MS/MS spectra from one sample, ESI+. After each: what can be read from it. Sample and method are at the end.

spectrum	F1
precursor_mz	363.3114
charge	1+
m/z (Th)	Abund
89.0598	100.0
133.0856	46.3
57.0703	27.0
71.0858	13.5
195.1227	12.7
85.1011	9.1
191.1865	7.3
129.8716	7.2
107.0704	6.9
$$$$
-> C20H42O5, [M+H]+: 3,6,9,12-Tetraoxatetracosan-1-ol or an isomer (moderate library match). CCCCCCCCCCCCOCCOCCOCCOCCO Chain, branch and double-bond positions are not determined. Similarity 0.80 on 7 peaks. Retention time: 429 s.
Assigned peaks: 195.1227: C8H19O5+; 107.0704: C4H11O3+; 85.1011: C6H13+; 71.0858: C5H11+; 57.0703: C4H9+

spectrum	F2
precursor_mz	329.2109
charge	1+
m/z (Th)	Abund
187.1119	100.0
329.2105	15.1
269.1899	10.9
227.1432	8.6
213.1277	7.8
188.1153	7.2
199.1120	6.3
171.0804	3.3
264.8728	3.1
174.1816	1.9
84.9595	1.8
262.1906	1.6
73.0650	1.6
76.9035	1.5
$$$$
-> Likely formula C21H28O3 ([M+H]+, ion C21H29O3+). Class: Prenol lipids. Retention time: 422 s.
Chance of each structure for C21H28O3 [M+H]+: methyl 7-oxodehydroabietate, COC(=O)C1(C)CCCC2(C)c3ccc(C(C)C)cc3C(=O)CC12, p=49%; COC(=O)C1(C)CCCC2(C)c3cc(O)c(C(C)C)cc3C=CC12, p=14%; C=C(C)c1cc(O)cc2c1CCC1C(C)(C(=O)OC)CCCC21C, p=6%; other, p=31%
Assigned peaks: 329.2105: precursor; 269.1899: C19H25O+ (loss of C2H4O2); 227.1432: C16H19O+; 213.1277: C15H17O+; 199.1120: C14H15O+; 187.1119: C13H15O+

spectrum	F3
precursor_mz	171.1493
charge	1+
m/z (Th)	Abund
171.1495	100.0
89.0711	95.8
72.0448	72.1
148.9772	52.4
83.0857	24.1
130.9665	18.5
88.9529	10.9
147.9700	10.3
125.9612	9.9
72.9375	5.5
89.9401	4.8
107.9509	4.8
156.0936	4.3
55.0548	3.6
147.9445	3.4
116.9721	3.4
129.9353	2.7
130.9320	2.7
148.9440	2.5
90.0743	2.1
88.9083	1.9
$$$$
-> Likely formula C9H18N2O ([M+H]+, ion C9H19N2O+). Retention time: 417 s.
Chance of each structure for C9H18N2O [M+H]+: 3-Cyclohexyl-1,1-dimethylurea, CN(C)C(=O)NC1CCCCC1, p=46%; other, p=54%
Assigned peaks: 171.1495: precursor; 89.0711: C3H9N2O+ (loss of C6H10); 83.0857: C6H11+ (loss of C3H8N2O); 72.0448: C3H6NO+ (loss of C6H13N)

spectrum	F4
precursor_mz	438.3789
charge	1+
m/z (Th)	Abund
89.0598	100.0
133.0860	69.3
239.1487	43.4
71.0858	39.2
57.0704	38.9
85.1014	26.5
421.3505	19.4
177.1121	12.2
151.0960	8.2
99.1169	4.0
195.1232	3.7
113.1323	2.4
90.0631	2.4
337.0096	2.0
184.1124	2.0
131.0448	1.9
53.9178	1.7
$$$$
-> Likely formula C23H48O6 ([M+NH4]+, ion C23H52NO6+). Retention time: 435 s.
Chance of each structure for C23H48O6 [M+NH4]+: 2-[2-[2-[2-(2-tridecoxyethoxy)ethoxy]ethoxy]ethoxy]ethanol, CCCCCCCCCCCCCOCCOCCOCCOCCOCCO, p=30%; other, p=70%
Assigned peaks: 239.1487: C10H23O6+; 151.0960: C6H15O4+; 99.1169: C7H15+; 85.1014: C6H13+; 71.0858: C5H11+; 57.0704: C4H9+

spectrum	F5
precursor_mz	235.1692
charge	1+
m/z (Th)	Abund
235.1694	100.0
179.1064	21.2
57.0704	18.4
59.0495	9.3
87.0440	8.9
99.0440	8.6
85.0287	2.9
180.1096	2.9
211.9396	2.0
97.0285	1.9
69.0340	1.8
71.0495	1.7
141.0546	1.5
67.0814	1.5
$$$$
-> Composition C15H23O2+; not identified further. Retention time: 378 s.
Assigned peaks: 235.1694: precursor; 179.1064: C11H15O2+ (loss of C4H8); 99.0440: C5H7O2+; 97.0285: C5H5O2+; 87.0440: C4H7O2+; 85.0287: C4H5O2+; 71.0495: C4H7O+; 69.0340: C4H5O+; 59.0495: C3H7O+; 57.0704: C4H9+

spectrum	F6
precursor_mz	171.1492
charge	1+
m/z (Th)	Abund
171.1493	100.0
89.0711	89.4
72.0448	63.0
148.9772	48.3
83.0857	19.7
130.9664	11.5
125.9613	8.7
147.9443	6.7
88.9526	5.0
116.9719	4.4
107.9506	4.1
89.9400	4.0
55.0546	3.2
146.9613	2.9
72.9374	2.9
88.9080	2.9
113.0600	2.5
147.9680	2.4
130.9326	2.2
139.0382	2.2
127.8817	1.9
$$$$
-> Likely formula C9H18N2O ([M+H]+, ion C9H19N2O+). Retention time: 447 s.
Chance of each structure for C9H18N2O [M+H]+: 3-Cyclohexyl-1,1-dimethylurea, CN(C)C(=O)NC1CCCCC1, p=46%; other, p=54%
Assigned peaks: 171.1493: precursor; 89.0711: C3H9N2O+ (loss of C6H10); 83.0857: C6H11+ (loss of C3H8N2O); 72.0448: C3H6NO+ (loss of C6H13N)

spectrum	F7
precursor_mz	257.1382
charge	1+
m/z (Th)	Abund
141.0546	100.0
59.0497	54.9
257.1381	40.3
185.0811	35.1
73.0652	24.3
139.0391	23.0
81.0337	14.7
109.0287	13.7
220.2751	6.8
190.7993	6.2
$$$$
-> C13H21O5+ fits the precursor and fragments; [M+H]+ of C13H20O5. Structure not assigned. Retention time: 398 s.
Assigned peaks: 257.1381: precursor; 185.0811: C9H13O4+ (loss of C4H8O); 141.0546: C7H9O3+; 139.0391: C7H7O3+; 109.0287: C6H5O2+; 81.0337: C5H5O+; 73.0652: C4H9O+; 59.0497: C3H7O+

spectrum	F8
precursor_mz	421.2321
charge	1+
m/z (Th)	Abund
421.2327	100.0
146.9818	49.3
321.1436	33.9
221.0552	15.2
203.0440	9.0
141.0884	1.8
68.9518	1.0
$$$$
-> Likely formula C18H39O7P ([M+Na]+, ion C18H39NaO7P+). Class: Organic phosphoric acids and derivatives. Retention time: 392 s.
Chance of each structure for C18H39O7P [M+Na]+: Tri(butoxyethyl)phosphate, CCCCOCCOP(=O)(OCCOCCCC)OCCOCCCC, p=17%; other, p=83%
Assigned peaks: 421.2327: precursor; 321.1436: C12H27NaO6P+; 221.0552: C6H15NaO5P+; 203.0440: C6H13NaO4P+; 146.9818: C2H5NaO4P+

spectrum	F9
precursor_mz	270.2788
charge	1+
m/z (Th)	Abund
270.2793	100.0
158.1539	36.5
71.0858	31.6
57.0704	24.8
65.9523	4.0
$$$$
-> Likely formula C17H35NO ([M+H]+, ion C17H36NO+). Retention time: 470 s.
Chance of each structure for C17H35NO [M+H]+: N,N-bis(2-ethylhexyl)formamide, CCCCC(CC)CN(C=O)CC(CC)CCCC, p=28%; N,N-dioctylformamide, CCCCCCCCN(C=O)CCCCCCCC, p=6%; N-octylnonanamide, CCCCCCCCNC(=O)CCCCCCCC, p=4%; other, p=62%
Assigned peaks: 270.2793: precursor; 158.1539: C9H20NO+; 71.0858: C5H11+; 57.0704: C4H9+

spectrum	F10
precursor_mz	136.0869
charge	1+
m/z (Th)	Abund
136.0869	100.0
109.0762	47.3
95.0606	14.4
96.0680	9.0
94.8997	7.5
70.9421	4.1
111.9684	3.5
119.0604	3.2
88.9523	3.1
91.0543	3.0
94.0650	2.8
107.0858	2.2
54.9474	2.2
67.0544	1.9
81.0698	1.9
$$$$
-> Composition C7H10N3+; not identified further. Retention time: 471 s.
Assigned peaks: 136.0869: precursor; 119.0604: C7H7N2+ (loss of NH3); 109.0762: C6H9N2+ (loss of HCN); 95.0606: C5H7N2+ (loss of C2H3N); 94.0650: C6H8N+ (loss of CH2N2)

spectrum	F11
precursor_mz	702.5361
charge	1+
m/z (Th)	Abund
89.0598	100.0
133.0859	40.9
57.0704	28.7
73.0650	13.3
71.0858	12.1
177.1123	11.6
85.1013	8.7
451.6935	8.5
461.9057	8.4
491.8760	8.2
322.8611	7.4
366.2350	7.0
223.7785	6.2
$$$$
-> Likely formula C35H72O12 ([M+NH4]+, ion C35H76NO12+). Class: Organooxygen compounds. Retention time: 443 s.
Chance of each structure for C35H72O12 [M+NH4]+: CCCCCCCCCCCCCOCCOCCOCCOCCOCCOCCOCCOCCOCCOCCOCCO, p=30%; CC(C)CCCCCCCCCCOCCOCCOCCOCCOCCOCCOCCOCCOCCOCCOCCO, p=8%; other, p=62%
Assigned peaks: 177.1123: C8H17O4+; 133.0859: C6H13O3+; 89.0598: C4H9O2+; 85.1013: C6H13+; 73.0650: C4H9O+; 71.0858: C5H11+; 57.0704: C4H9+

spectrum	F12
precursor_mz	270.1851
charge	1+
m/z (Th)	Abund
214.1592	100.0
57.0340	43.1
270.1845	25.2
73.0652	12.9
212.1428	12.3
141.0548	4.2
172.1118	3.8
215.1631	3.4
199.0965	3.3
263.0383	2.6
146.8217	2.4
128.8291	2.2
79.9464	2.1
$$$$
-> Likely formula C18H23NO ([M+H]+, ion C18H24NO+). Retention time: 413 s.
Assigned peaks: 270.1845: precursor; 214.1592: C15H20N+ (loss of C3H4O); 212.1428: C15H18N+ (loss of C3H6O); 73.0652: C4H9O+; 57.0340: C3H5O+

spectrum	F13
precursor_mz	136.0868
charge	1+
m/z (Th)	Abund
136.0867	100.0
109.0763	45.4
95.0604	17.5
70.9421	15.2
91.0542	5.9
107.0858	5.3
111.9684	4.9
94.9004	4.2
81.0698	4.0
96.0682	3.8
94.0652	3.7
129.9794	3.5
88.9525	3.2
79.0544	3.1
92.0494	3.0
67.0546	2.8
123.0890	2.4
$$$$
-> Composition C7H10N3+; not identified further. Retention time: 438 s.
Assigned peaks: 136.0867: precursor; 109.0763: C6H9N2+ (loss of HCN); 95.0604: C5H7N2+ (loss of C2H3N); 94.0652: C6H8N+ (loss of CH2N2); 92.0494: C6H6N+ (loss of CH4N2); 81.0698: C6H9+ (loss of CHN3); 79.0544: C6H7+ (loss of CH3N3); 67.0546: C5H7+ (loss of C2H3N3)

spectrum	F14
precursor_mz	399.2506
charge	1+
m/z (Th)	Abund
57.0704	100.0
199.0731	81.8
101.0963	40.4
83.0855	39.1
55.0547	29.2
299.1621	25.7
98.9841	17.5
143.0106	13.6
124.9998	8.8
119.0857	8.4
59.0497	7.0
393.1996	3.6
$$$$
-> Tri(butoxyethyl)phosphate, CCCCOCCOP(=O)(OCCOCCCC)OCCOCCCC; C18H39O7P, [M+H]+. No standard was run. Retention time: 391 s.
Chance of each structure for C18H39O7P [M+H]+: Tri(butoxyethyl)phosphate, CCCCOCCOP(=O)(OCCOCCCC)OCCOCCCC, p=97%; other, p=3%
Assigned peaks: 299.1621: C12H28O6P+; 199.0731: C6H16O5P+; 143.0106: C2H8O5P+; 124.9998: C2H6O4P+; 119.0857: C9H11+; 101.0963: C6H13O+; 98.9841: H4O4P+; 83.0855: C6H11+; 59.0497: C3H7O+; 57.0704: C4H9+; 55.0547: C4H7+

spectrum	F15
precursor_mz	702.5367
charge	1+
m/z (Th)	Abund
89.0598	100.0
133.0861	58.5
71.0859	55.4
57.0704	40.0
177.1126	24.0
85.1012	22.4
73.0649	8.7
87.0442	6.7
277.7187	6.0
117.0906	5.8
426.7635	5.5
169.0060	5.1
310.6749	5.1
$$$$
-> Likely formula C35H72O12 ([M+NH4]+, ion C35H76NO12+). Class: Organooxygen compounds. Retention time: 413 s.
Chance of each structure for C35H72O12 [M+NH4]+: CCCCCCCCCCCCCOCCOCCOCCOCCOCCOCCOCCOCCOCCOCCOCCO, p=30%; CC(C)CCCCCCCCCCOCCOCCOCCOCCOCCOCCOCCOCCOCCOCCOCCO, p=8%; other, p=62%
Assigned peaks: 177.1126: C8H17O4+; 133.0861: C6H13O3+; 117.0906: C6H13O2+; 89.0598: C4H9O2+; 87.0442: C4H7O2+; 85.1012: C6H13+; 73.0649: C4H9O+; 71.0859: C5H11+; 57.0704: C4H9+

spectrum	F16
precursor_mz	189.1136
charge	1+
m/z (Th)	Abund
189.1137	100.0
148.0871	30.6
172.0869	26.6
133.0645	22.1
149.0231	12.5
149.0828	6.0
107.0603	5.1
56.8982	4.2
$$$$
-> Composition C10H13N4+; not identified further. Retention time: 442 s.
Assigned peaks: 189.1137: precursor; 172.0869: C10H10N3+ (loss of NH3); 149.0828: C7H9N4+ (loss of C3H4); 148.0871: C8H10N3+ (loss of C2H3N); 133.0645: C7H7N3+•; 107.0603: C6H7N2+ (loss of C4H6N2)

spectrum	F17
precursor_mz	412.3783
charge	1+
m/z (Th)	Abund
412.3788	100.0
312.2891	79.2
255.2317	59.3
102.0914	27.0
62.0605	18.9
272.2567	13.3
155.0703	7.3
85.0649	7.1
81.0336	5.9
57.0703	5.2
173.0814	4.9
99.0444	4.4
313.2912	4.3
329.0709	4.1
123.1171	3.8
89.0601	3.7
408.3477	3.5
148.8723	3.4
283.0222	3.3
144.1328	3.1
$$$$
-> Likely formula C25H49NO3 ([M+H]+, ion C25H50NO3+). Class: Fatty Acyls. Retention time: 389 s.
Chance of each structure for C25H49NO3 [M+H]+: CCCCCCCCCCCCCC(=O)OCCN1C(C)(C)CC(O)CC1(C)C (in silico), p=18%; other, p=82%
Assigned peaks: 412.3788: precursor; 312.2891: C19H38NO2+; 255.2317: C16H31O2+; 155.0703: C8H11O3+; 123.1171: C9H15+; 102.0914: C5H12NO+; 99.0444: C5H7O2+; 85.0649: C5H9O+; 81.0336: C5H5O+; 62.0605: C2H8NO+; 57.0703: C4H9+

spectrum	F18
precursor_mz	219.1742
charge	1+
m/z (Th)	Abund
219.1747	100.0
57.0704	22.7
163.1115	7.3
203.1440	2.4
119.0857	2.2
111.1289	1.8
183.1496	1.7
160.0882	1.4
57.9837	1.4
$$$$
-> Likely formula C15H22O ([M+H]+, ion C15H23O+). Retention time: 392 s.
Chance of each structure for C15H22O [M+H]+: 3,5-Di-tert-butylbenzaldehyde, CC(C)(C)c1cc(C=O)cc(C(C)(C)C)c1, p=13%; other, p=87%
Assigned peaks: 219.1747: precursor; 203.1440: C14H19O+ (loss of CH4); 163.1115: C11H15O+ (loss of C4H8); 119.0857: C9H11+; 57.0704: C4H9+

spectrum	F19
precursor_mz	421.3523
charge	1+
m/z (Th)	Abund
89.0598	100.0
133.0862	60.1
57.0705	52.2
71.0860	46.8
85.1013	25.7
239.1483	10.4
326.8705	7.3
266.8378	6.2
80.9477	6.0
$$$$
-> Likely formula C23H48O6 ([M+H]+, ion C23H49O6+). Class: Organooxygen compounds. Retention time: 419 s.
Chance of each structure for C23H48O6 [M+H]+: 2-[2-[2-[2-(2-tridecoxyethoxy)ethoxy]ethoxy]ethoxy]ethanol, CCCCCCCCCCCCCOCCOCCOCCOCCOCCO, p=48%; other, p=52%
Assigned peaks: 239.1483: C10H23O6+; 85.1013: C6H13+; 71.0860: C5H11+; 57.0705: C4H9+

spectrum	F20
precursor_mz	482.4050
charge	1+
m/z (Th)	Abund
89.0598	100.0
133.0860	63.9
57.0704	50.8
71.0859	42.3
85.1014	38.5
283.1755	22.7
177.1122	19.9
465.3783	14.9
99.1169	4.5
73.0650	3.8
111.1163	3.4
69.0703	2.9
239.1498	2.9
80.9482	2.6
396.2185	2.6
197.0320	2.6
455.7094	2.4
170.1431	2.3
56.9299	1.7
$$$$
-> Likely formula C25H52O7 ([M+NH4]+, ion C25H56NO7+). Retention time: 427 s.
Chance of each structure for C25H52O7 [M+NH4]+: CCCCCCCCCCCCCOCCOCCOCCOCCOCCOCCO, p=30%; CC(C)CCCCCCCCCCOCCOCCOCCOCCOCCOCCO, p=11%; other, p=59%
Assigned peaks: 465.3783: C25H53O7+ (loss of NH3); 283.1755: C12H27O7+; 99.1169: C7H15+; 85.1014: C6H13+; 71.0859: C5H11+; 57.0704: C4H9+

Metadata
Sample origin: Homo sapiens
Acquired on: Q Exactive
Time: 10:00 h
Extract: 80% methanol
Material: saliva
Project: SEED - Saliva Dataset
Tags: saliva, human, SEED
